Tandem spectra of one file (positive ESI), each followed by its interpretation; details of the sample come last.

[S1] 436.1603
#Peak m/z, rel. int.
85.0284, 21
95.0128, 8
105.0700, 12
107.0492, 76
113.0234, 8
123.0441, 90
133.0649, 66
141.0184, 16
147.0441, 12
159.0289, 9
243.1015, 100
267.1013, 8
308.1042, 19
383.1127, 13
C21H26NO9+; most likely C21H22O9 as [M+NH4]+. No structure assigned. Likely class: Isoflavonoids. Observed at 267 s.
Assigned peaks: 85.0284 C4H5O2+ | 95.0128 C5H3O2+ | 105.0700 C8H9+ | 107.0492 C7H7O+ | 113.0234 C5H5O3+ | 123.0441 C7H7O2+ | 133.0649 C9H9O+ | 141.0184 C6H5O4+ | 147.0441 C9H7O2+ | 159.0289 C6H7O5+ | 243.1015 C15H15O3+ | 267.1013 C17H15O3+ | 308.1042 C19H16O4+• | 383.1127 C21H19O7+ (2 H2O + NH3 lost)
Ranked candidates for C21H22O9 [M+NH4]+: Equol 7-O-glucuronide, O=C(O)C1OC(Oc2ccc3c(c2)OCC(c2ccc(O)cc2)C3)C(O)C(O)C1O, p=27% | Equol 4'-O-glucuronide, O=C(O)C1OC(Oc2ccc(C3COc4cc(O)ccc4C3)cc2)C(O)C(O)C1O, p=9% | something else, p=64%

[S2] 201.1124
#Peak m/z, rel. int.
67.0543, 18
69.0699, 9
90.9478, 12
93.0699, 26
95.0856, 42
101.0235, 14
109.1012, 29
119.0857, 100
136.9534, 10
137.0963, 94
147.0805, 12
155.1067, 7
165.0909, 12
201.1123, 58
The ion is C10H17O4+. Observed at 268 s.
Assigned peaks: 67.0543 C5H7+ | 69.0699 C5H9+ | 93.0699 C7H9+ | 95.0856 C7H11+ | 101.0235 C4H5O3+ | 109.1012 C8H13+ (C2H4O4 lost) | 119.0857 C9H11+ (CH6O4 lost) | 137.0963 C9H13O+ (CH2O2 + H2O lost) | 147.0805 C10H11O+ (3 H2O lost) | 155.1067 C9H15O2+ (CH2O2 lost) | 165.0909 C10H13O2+ (2 H2O lost) | 201.1123 C10H17O4+ precursor

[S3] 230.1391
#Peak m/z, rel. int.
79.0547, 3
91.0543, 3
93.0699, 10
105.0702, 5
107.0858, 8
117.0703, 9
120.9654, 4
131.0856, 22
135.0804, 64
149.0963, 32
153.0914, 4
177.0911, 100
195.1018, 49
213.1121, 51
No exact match. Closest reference: Isolactarorufin, CC1(C)CC2C(C1)C(C)(O)C13CC1(COC3=O)C2O ([M+NH4]+ 284.1856), shifted by -54.0470 (-C4H6). Likely C11H16O4, observed as [M+NH4]+. The scaffold is a hypothesis. Observed at 271 s.
Assigned peaks: 79.0547 C6H7+ | 91.0543 C7H7+ | 93.0699 C7H9+ | 105.0702 C8H9+ | 107.0858 C8H11+ | 117.0703 C9H9+ | 131.0856 C10H11+ (CH9NO4 lost) | 135.0804 C9H11O+ (C2H9NO3 lost) | 149.0963 C10H13O+ (CH7NO3 lost) | 177.0911 C11H13O2+ (2 H2O + NH3 lost) | 195.1018 C11H15O3+ (H2O + NH3 lost) | 213.1121 C11H17O4+ (NH3 lost)

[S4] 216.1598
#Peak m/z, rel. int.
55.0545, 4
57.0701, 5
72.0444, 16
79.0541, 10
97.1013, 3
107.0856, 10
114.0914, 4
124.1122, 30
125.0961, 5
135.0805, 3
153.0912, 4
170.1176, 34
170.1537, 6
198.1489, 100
C11H22NO3+; most likely C11H21NO3 as [M+H]+. No structure assigned. Observed at 272 s.
Assigned peaks: 57.0701 C4H9+ | 72.0444 C3H6NO+ | 79.0541 C6H7+ | 107.0856 C8H11+ | 124.1122 C8H14N+ (C3H8O3 lost) | 125.0961 C8H13O+ (C3H9NO2 lost) | 170.1176 C9H16NO2+ (C2H6O lost) | 170.1537 C10H20NO+ (CH2O2 lost) | 198.1489 C11H20NO2+ (H2O lost)
Ranked candidates for C11H21NO3 [M+H]+: 9-(ethylamino)-9-oxononanoic acid, CCNC(=O)CCCCCCCC(=O)O (in silico), p=8% | CN(C)C(=O)CCCCCCCC(=O)O (in silico), p=4% | something else, p=88%

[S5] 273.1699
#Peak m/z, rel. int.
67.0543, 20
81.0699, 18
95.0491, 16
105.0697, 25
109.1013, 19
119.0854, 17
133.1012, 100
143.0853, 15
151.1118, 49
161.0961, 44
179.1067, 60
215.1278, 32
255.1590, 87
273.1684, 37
The ion is C14H25O5+. Observed at 272 s.
Assigned peaks: 67.0543 C5H7+ | 81.0699 C6H9+ | 95.0491 C6H7O+ | 105.0697 C8H9+ | 109.1013 C8H13+ | 119.0854 C9H11+ | 133.1012 C10H13+ | 143.0853 C11H11+ | 151.1118 C10H15O+ | 161.0961 C11H13O+ | 179.1067 C11H15O2+ (C3H10O3 lost) | 215.1278 C11H19O4+ (C3H6O lost) | 255.1590 C14H23O4+ (H2O lost) | 273.1684 C14H25O5+ precursor

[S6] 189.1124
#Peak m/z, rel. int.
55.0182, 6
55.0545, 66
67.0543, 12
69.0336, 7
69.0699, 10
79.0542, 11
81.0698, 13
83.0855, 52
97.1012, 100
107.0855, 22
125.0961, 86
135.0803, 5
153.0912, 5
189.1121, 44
The ion is C9H17O4+. Likely class: Fatty Acyls. Observed at 274 s.
Assigned peaks: 55.0182 C3H3O+ | 55.0545 C4H7+ | 67.0543 C5H7+ | 69.0336 C4H5O+ | 69.0699 C5H9+ | 79.0542 C6H7+ | 81.0698 C6H9+ | 83.0855 C6H11+ | 97.1012 C7H13+ (C2H4O4 lost) | 107.0855 C8H11+ (CH6O4 lost) | 125.0961 C8H13O+ (CH2O2 + H2O lost) | 135.0803 C9H11O+ (3 H2O lost) | 153.0912 C9H13O2+ (2 H2O lost) | 189.1121 C9H17O4+ precursor

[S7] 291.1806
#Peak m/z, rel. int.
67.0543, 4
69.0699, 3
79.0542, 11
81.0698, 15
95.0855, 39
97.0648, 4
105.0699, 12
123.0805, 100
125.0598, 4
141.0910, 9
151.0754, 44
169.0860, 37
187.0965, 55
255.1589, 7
C14H27O6+; most likely C14H26O6 as [M+H]+. No structure assigned. Observed at 274 s.
Assigned peaks: 67.0543 C5H7+ | 79.0542 C6H7+ | 81.0698 C6H9+ | 95.0855 C7H11+ | 97.0648 C6H9O+ | 105.0699 C8H9+ | 123.0805 C8H11O+ | 141.0910 C8H13O2+ | 151.0754 C9H11O2+ | 187.0965 C9H15O4+ | 255.1589 C14H23O4+ (2 H2O lost)

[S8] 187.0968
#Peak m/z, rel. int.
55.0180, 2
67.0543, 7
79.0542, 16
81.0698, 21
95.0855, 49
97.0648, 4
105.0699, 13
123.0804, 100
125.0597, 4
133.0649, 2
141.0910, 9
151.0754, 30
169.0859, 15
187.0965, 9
The ion is C9H15O4+. Observed at 275 s.
Assigned peaks: 67.0543 C5H7+ | 79.0542 C6H7+ | 81.0698 C6H9+ | 95.0855 C7H11+ (C2H4O4 lost) | 97.0648 C6H9O+ (C3H6O3 lost) | 105.0699 C8H9+ (CH6O4 lost) | 123.0804 C8H11O+ (CH2O2 + H2O lost) | 141.0910 C8H13O2+ (CH2O2 lost) | 151.0754 C9H11O2+ (2 H2O lost) | 169.0859 C9H13O3+ (H2O lost) | 187.0965 C9H15O4+ precursor

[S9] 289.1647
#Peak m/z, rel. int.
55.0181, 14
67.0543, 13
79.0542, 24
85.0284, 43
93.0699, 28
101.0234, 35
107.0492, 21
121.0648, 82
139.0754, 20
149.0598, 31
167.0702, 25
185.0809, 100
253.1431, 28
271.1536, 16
C14H25O6+; most likely C14H24O6 as [M+H]+. No structure assigned. Observed at 275 s.
Assigned peaks: 55.0181 C3H3O+ | 67.0543 C5H7+ | 79.0542 C6H7+ | 85.0284 C4H5O2+ | 93.0699 C7H9+ | 101.0234 C4H5O3+ | 107.0492 C7H7O+ | 121.0648 C8H9O+ | 139.0754 C8H11O2+ | 149.0598 C9H9O2+ | 185.0809 C9H13O4+ | 253.1431 C14H21O4+ (2 H2O lost) | 271.1536 C14H23O5+ (H2O lost)

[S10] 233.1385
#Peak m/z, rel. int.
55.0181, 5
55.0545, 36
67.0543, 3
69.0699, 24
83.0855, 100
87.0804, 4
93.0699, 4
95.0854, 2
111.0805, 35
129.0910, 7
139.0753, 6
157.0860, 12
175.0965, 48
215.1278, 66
The ion is C11H21O5+. Observed at 276 s.
Assigned peaks: 55.0181 C3H3O+ | 55.0545 C4H7+ | 69.0699 C5H9+ | 83.0855 C6H11+ | 111.0805 C7H11O+ | 129.0910 C7H13O2+ | 139.0753 C8H11O2+ (C3H10O3 lost) | 157.0860 C8H13O3+ (C3H8O2 lost) | 175.0965 C8H15O4+ (C3H6O lost) | 215.1278 C11H19O4+ (H2O lost)

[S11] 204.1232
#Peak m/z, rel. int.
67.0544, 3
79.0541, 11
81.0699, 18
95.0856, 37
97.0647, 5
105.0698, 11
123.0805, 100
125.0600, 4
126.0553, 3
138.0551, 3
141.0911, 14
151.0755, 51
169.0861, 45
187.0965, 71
The ion is C9H18NO4+. Observed at 276 s.
Assigned peaks: 79.0541 C6H7+ | 81.0699 C6H9+ | 95.0856 C7H11+ | 97.0647 C6H9O+ | 105.0698 C8H9+ (CH9NO4 lost) | 123.0805 C8H11O+ (CH7NO3 lost) | 125.0600 C7H9O2+ (C2H9NO2 lost) | 141.0911 C8H13O2+ (CH5NO2 lost) | 151.0755 C9H11O2+ (2 H2O + NH3 lost) | 169.0861 C9H13O3+ (H2O + NH3 lost) | 187.0965 C9H15O4+ (NH3 lost)

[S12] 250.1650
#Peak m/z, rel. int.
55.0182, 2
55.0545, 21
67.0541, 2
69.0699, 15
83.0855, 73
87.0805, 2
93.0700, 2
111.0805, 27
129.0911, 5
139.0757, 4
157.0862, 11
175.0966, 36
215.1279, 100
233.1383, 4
The ion is C11H24NO5+. Observed at 276 s.
Assigned peaks: 55.0545 C4H7+ | 69.0699 C5H9+ | 83.0855 C6H11+ | 111.0805 C7H11O+ | 129.0911 C7H13O2+ | 139.0757 C8H11O2+ | 157.0862 C8H13O3+ (C3H11NO2 lost) | 175.0966 C8H15O4+ (C3H9NO lost) | 215.1279 C11H19O4+ (H2O + NH3 lost) | 233.1383 C11H21O5+ (NH3 lost)

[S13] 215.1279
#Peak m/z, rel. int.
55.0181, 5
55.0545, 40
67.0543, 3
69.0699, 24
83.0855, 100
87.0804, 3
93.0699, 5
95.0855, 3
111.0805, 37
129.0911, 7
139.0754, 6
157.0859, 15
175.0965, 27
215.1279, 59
The ion is C11H19O4+. Observed at 276 s.
Assigned peaks: 55.0181 C3H3O+ | 55.0545 C4H7+ | 69.0699 C5H9+ | 83.0855 C6H11+ | 93.0699 C7H9+ | 111.0805 C7H11O+ | 129.0911 C7H13O2+ (C4H6O2 lost) | 139.0754 C8H11O2+ (C3H8O2 lost) | 157.0859 C8H13O3+ (C3H6O lost) | 175.0965 C8H15O4+ (C3H4 lost) | 215.1279 C11H19O4+ precursor

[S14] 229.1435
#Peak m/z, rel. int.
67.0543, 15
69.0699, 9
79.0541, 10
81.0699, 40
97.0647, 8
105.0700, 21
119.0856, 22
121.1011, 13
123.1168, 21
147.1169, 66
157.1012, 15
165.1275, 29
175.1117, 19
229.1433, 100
Lipid FA 12:2;O2 (C12H20O4, [M+H]+), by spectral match. (fatty acid). Observed at 276 s.
Assigned peaks: 67.0543 C5H7+ | 69.0699 C5H9+ | 79.0541 C6H7+ | 81.0699 C6H9+ | 97.0647 C6H9O+ | 105.0700 C8H9+ | 119.0856 C9H11+ | 121.1011 C9H13+ | 123.1168 C9H15+ | 147.1169 C11H15+ (CH6O4 lost) | 157.1012 C12H13+ (H8O4 lost) | 165.1275 C11H17O+ (CH2O2 + H2O lost) | 175.1117 C12H15O+ (3 H2O lost) | 229.1433 C12H21O4+ precursor

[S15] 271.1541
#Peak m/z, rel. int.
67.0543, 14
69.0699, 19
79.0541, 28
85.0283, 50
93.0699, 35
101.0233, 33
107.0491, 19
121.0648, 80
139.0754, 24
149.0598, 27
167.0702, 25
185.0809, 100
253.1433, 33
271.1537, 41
Best ion formula, uncertain: C14H23O5+. Co-elutes with S9, which gives this ion as a fragment: possibly formed in the source. Observed at 277 s.
Assigned peaks: 67.0543 C5H7+ | 69.0699 C5H9+ | 79.0541 C6H7+ | 85.0283 C4H5O2+ | 93.0699 C7H9+ | 101.0233 C4H5O3+ | 107.0491 C7H7O+ | 121.0648 C8H9O+ | 139.0754 C8H11O2+ | 149.0598 C9H9O2+ | 167.0702 C9H11O3+ | 185.0809 C9H13O4+ (C5H10O lost) | 253.1433 C14H21O4+ (H2O lost) | 271.1537 C14H23O5+ precursor

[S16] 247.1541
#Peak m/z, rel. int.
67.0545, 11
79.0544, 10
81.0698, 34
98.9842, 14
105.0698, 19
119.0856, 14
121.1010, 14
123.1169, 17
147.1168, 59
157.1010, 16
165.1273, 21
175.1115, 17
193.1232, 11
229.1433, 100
C12H23O5+; most likely C12H22O5 as [M+H]+. No structure assigned. Observed at 277 s.
Assigned peaks: 67.0545 C5H7+ | 79.0544 C6H7+ | 81.0698 C6H9+ | 105.0698 C8H9+ | 119.0856 C9H11+ | 121.1010 C9H13+ | 123.1169 C9H15+ | 147.1168 C11H15+ | 157.1010 C12H13+ (H10O5 lost) | 165.1273 C11H17O+ (CH6O4 lost) | 175.1115 C12H15O+ (H8O4 lost) | 193.1232 C12H17O2+ (3 H2O lost) | 229.1433 C12H21O4+ (H2O lost)
Ranked candidates for C12H22O5 [M+H]+: 3-hydroxydodecanedioic acid, O=C(O)CCCCCCCCC(O)CC(=O)O, p=23% | 4-hydroxydodecanedioic acid, O=C(O)CCCCCCCC(O)CCC(=O)O (in silico), p=7% | 5-hydroxydodecanedioic acid, O=C(O)CCCCCCC(O)CCCC(=O)O, p=5% | 6-hydroxydodecanedioic acid, O=C(O)CCCCCC(O)CCCCC(=O)O, p=4% | something else, p=61%

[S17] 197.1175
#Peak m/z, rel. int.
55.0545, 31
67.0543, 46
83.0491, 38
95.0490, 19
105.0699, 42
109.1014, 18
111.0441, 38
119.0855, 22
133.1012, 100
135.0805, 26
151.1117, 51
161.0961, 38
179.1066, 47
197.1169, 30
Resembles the [M+H-H2O]+ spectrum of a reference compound (CC(=O)CCCCC(=O)CCCCC(=O)O, m/z 211.1329); the precursor differs by -CH2. Ion formula C11H17O3+. Treat the relationship as a lead only. Observed at 278 s.
Assigned peaks: 55.0545 C4H7+ | 67.0543 C5H7+ | 83.0491 C5H7O+ | 95.0490 C6H7O+ | 105.0699 C8H9+ (C3H8O3 lost) | 111.0441 C6H7O2+ (C5H10O lost) | 119.0855 C9H11+ (C2H6O3 lost) | 133.1012 C10H13+ (CH2O2 + H2O lost) | 135.0805 C9H11O+ (C2H6O2 lost) | 151.1117 C10H15O+ (CH2O2 lost) | 161.0961 C11H13O+ (2 H2O lost) | 179.1066 C11H15O2+ (H2O lost) | 197.1169 C11H17O3+ precursor

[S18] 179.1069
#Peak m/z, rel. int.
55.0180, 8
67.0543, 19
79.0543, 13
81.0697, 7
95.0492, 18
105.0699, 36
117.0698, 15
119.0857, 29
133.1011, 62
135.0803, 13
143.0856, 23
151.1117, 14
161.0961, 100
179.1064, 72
The ion is C11H15O2+. Possibly an in-source product of S17. Observed at 278 s.
Assigned peaks: 55.0180 C3H3O+ | 67.0543 C5H7+ | 79.0543 C6H7+ | 81.0697 C6H9+ (C5H6O2 lost) | 95.0492 C6H7O+ (C5H8O lost) | 105.0699 C8H9+ (C3H6O2 lost) | 117.0698 C9H9+ (C2H6O2 lost) | 119.0857 C9H11+ (C2H4O2 lost) | 133.1011 C10H13+ (CH2O2 lost) | 135.0803 C9H11O+ (C2H4O lost) | 143.0856 C11H11+ (2 H2O lost) | 151.1117 C10H15O+ (CO lost) | 161.0961 C11H13O+ (H2O lost) | 179.1064 C11H15O2+ precursor

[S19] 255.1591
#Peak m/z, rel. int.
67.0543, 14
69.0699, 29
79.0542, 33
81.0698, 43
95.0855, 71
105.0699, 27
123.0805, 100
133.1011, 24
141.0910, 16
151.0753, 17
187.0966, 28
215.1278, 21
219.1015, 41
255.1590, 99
The ion is C14H23O4+. Observed at 279 s.
Assigned peaks: 67.0543 C5H7+ | 69.0699 C5H9+ | 79.0542 C6H7+ | 81.0698 C6H9+ | 95.0855 C7H11+ | 105.0699 C8H9+ | 123.0805 C8H11O+ | 133.1011 C10H13+ | 141.0910 C8H13O2+ | 151.0753 C9H11O2+ | 187.0966 C9H15O4+ (C5H8 lost) | 215.1278 C11H19O4+ (C3H4 lost) | 255.1590 C14H23O4+ precursor

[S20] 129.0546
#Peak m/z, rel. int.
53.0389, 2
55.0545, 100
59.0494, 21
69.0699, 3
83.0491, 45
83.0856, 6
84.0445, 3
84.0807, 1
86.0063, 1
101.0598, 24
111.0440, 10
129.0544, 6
The ion is C6H9O3+. Likely class: Lactones. May be an in-source fragment. Observed at 280 s.
Assigned peaks: 55.0545 C4H7+ (C2H2O3 lost) | 59.0494 C3H7O+ (C3H2O2 lost) | 83.0491 C5H7O+ (CH2O2 lost) | 101.0598 C5H9O2+ (CO lost) | 111.0440 C6H7O2+ (H2O lost) | 129.0544 C6H9O3+ precursor

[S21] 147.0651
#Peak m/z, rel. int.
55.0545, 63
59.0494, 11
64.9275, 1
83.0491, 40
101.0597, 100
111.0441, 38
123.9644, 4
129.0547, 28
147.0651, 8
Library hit: adipic acid; C6H10O4; [M+H]+; O=C(O)CCCCC(=O)O. Class: Lipids and lipid-like molecules > Fatty Acyls. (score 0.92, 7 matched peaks). Observed at 280 s.
Assigned peaks: 55.0545 C4H7+ (C2H4O4 lost) | 59.0494 C3H7O+ (C3H4O3 lost) | 83.0491 C5H7O+ (CH2O2 + H2O lost) | 101.0597 C5H9O2+ (CH2O2 lost) | 111.0441 C6H7O2+ (2 H2O lost) | 129.0547 C6H9O3+ (H2O lost) | 147.0651 C6H11O4+ precursor

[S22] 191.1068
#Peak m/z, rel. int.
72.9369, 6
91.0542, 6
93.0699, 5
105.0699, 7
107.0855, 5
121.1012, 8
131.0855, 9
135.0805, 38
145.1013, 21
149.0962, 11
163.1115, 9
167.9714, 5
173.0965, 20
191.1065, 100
The ion is C12H15O2+. Observed at 282 s.
Assigned peaks: 91.0542 C7H7+ | 93.0699 C7H9+ (C5H6O2 lost) | 105.0699 C8H9+ (C4H6O2 lost) | 107.0855 C8H11+ (C4H4O2 lost) | 121.1012 C9H13+ (C3H2O2 lost) | 131.0855 C10H11+ (C2H4O2 lost) | 135.0805 C9H11O+ (C3H4O lost) | 145.1013 C11H13+ (CH2O2 lost) | 149.0962 C10H13O+ (C2H2O lost) | 163.1115 C11H15O+ (CO lost) | 173.0965 C12H13O+ (H2O lost) | 191.1065 C12H15O2+ precursor

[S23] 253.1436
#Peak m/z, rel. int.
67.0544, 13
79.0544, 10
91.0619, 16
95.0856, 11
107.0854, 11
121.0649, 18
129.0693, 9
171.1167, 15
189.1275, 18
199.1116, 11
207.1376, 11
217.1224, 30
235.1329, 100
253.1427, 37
C14H21O4+; most likely C14H20O4 as [M+H]+. No structure assigned. Observed at 283 s.
Assigned peaks: 67.0544 C5H7+ | 79.0544 C6H7+ | 95.0856 C7H11+ | 107.0854 C8H11+ | 121.0649 C8H9O+ | 129.0693 C10H9+ | 171.1167 C13H15+ (CH6O4 lost) | 189.1275 C13H17O+ (CH2O2 + H2O lost) | 199.1116 C14H15O+ (3 H2O lost) | 207.1376 C13H19O2+ (CH2O2 lost) | 217.1224 C14H17O2+ (2 H2O lost) | 235.1329 C14H19O3+ (H2O lost) | 253.1427 C14H21O4+ precursor

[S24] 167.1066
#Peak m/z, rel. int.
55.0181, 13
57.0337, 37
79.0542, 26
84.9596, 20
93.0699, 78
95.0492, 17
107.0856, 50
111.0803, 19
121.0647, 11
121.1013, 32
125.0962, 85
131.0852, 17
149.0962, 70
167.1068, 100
The ion is C10H15O2+. Observed at 283 s.
Assigned peaks: 55.0181 C3H3O+ | 57.0337 C3H5O+ | 79.0542 C6H7+ (C4H8O2 lost) | 93.0699 C7H9+ (C3H6O2 lost) | 95.0492 C6H7O+ (C4H8O lost) | 107.0856 C8H11+ (C2H4O2 lost) | 111.0803 C7H11O+ (C3H4O lost) | 121.0647 C8H9O+ (C2H6O lost) | 121.1013 C9H13+ (CH2O2 lost) | 125.0962 C8H13O+ (C2H2O lost) | 131.0852 C10H11+ (2 H2O lost) | 149.0962 C10H13O+ (H2O lost) | 167.1068 C10H15O2+ precursor

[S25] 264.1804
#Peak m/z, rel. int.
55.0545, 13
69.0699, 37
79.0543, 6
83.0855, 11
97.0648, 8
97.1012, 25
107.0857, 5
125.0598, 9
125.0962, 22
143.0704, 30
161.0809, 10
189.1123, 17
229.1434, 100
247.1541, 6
C12H26NO5+; most likely C12H22O5 as [M+NH4]+. No structure assigned. Observed at 299 s.
Assigned peaks: 55.0545 C4H7+ | 69.0699 C5H9+ | 79.0543 C6H7+ | 83.0855 C6H11+ | 97.0648 C6H9O+ | 97.1012 C7H13+ | 107.0857 C8H11+ | 125.0598 C7H9O2+ | 125.0962 C8H13O+ | 143.0704 C7H11O3+ | 161.0809 C7H13O4+ | 189.1123 C9H17O4+ (C3H9NO lost) | 229.1434 C12H21O4+ (H2O + NH3 lost) | 247.1541 C12H23O5+ (NH3 lost)
Ranked candidates for C12H22O5 [M+NH4]+: 9-(3-hydroxypropoxy)-9-oxononanoic acid, O=C(O)CCCCCCCC(=O)OCCCO, p=14% | 9-(2-hydroxypropoxy)-9-oxononanoic acid, CC(O)COC(=O)CCCCCCCC(=O)O, p=8% | something else, p=78%

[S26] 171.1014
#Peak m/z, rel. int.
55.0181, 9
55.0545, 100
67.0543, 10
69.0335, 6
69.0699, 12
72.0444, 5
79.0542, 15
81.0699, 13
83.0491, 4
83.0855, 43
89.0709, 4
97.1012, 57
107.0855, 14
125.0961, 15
The ion is C9H15O3+. Likely class: Lactones. Observed at 302 s.
Assigned peaks: 55.0181 C3H3O+ | 55.0545 C4H7+ | 67.0543 C5H7+ | 69.0335 C4H5O+ | 69.0699 C5H9+ | 79.0542 C6H7+ (C3H8O3 lost) | 81.0699 C6H9+ (C3H6O3 lost) | 83.0491 C5H7O+ (C4H8O2 lost) | 83.0855 C6H11+ (C3H4O3 lost) | 97.1012 C7H13+ (C2H2O3 lost) | 107.0855 C8H11+ (CH2O2 + H2O lost) | 125.0961 C8H13O+ (CH2O2 lost)

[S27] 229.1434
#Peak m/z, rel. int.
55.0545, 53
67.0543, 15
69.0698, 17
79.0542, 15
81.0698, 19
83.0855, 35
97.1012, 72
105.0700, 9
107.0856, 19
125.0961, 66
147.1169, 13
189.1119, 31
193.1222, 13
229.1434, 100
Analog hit: Azelaic acid | O=C(O)CCCCCCCC(=O)O | [M+H-H2O]+ | delta +58.0419 | +C3H6O. That gives C12H21O4+. The scaffold is a hypothesis. Observed at 306 s.
Assigned peaks: 55.0545 C4H7+ | 67.0543 C5H7+ | 69.0698 C5H9+ | 79.0542 C6H7+ | 81.0698 C6H9+ | 83.0855 C6H11+ | 97.1012 C7H13+ | 105.0700 C8H9+ | 107.0856 C8H11+ | 125.0961 C8H13O+ | 147.1169 C11H15+ (CH6O4 lost) | 193.1222 C12H17O2+ (2 H2O lost) | 229.1434 C12H21O4+ precursor

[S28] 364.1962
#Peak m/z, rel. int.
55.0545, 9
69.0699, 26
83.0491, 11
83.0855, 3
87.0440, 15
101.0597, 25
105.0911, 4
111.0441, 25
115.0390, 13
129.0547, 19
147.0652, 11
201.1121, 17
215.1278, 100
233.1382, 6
C16H30NO8+; most likely C16H26O8 as [M+NH4]+. No structure assigned. Likely class: Carboxylic acids and derivatives. Observed at 314 s.
Assigned peaks: 55.0545 C4H7+ | 69.0699 C5H9+ | 83.0491 C5H7O+ | 87.0440 C4H7O2+ | 101.0597 C5H9O2+ | 111.0441 C6H7O2+ | 115.0390 C5H7O3+ | 129.0547 C6H9O3+ | 147.0652 C6H11O4+ | 201.1121 C10H17O4+ | 215.1278 C11H19O4+ | 233.1382 C11H21O5+

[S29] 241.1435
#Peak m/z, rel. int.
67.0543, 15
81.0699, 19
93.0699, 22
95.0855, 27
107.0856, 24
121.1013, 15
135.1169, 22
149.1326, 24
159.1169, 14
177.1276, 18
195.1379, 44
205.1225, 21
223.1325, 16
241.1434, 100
C13H21O4+; most likely C13H20O4 as [M+H]+. No structure assigned. Observed at 319 s.
Assigned peaks: 67.0543 C5H7+ | 81.0699 C6H9+ | 93.0699 C7H9+ | 95.0855 C7H11+ | 107.0856 C8H11+ | 121.1013 C9H13+ | 135.1169 C10H15+ | 149.1326 C11H17+ (C2H4O4 lost) | 159.1169 C12H15+ (CH6O4 lost) | 177.1276 C12H17O+ (CH2O2 + H2O lost) | 195.1379 C12H19O2+ (CH2O2 lost) | 205.1225 C13H17O2+ (2 H2O lost) | 223.1325 C13H19O3+ (H2O lost) | 241.1434 C13H21O4+ precursor

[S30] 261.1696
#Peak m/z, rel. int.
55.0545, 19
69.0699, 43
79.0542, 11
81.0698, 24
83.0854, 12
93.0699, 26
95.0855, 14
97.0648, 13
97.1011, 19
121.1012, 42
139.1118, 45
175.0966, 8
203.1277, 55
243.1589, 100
C13H25O5+; most likely C13H24O5 as [M+H]+. No structure assigned. Observed at 321 s.
Assigned peaks: 55.0545 C4H7+ | 69.0699 C5H9+ | 79.0542 C6H7+ | 81.0698 C6H9+ | 83.0854 C6H11+ | 93.0699 C7H9+ | 95.0855 C7H11+ | 97.0648 C6H9O+ | 97.1011 C7H13+ | 121.1012 C9H13+ | 139.1118 C9H15O+ | 175.0966 C8H15O4+ (C5H10O lost) | 203.1277 C10H19O4+ (C3H6O lost) | 243.1589 C13H23O4+ (H2O lost)
Ranked candidates for C13H24O5 [M+H]+: 10-(3-hydroxypropoxy)-10-oxodecanoic acid, O=C(O)CCCCCCCCC(=O)OCCCO (in silico), p=17% | something else, p=83%

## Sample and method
Source: Mus musculus
Mass spectrometer: Q Exactive
Preparation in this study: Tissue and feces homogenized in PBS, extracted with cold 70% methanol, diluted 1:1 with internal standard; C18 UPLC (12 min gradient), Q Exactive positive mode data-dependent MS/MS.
Material: blood serum
Extract: 70% methanol
Title: BAAT knockout mouse metabolome
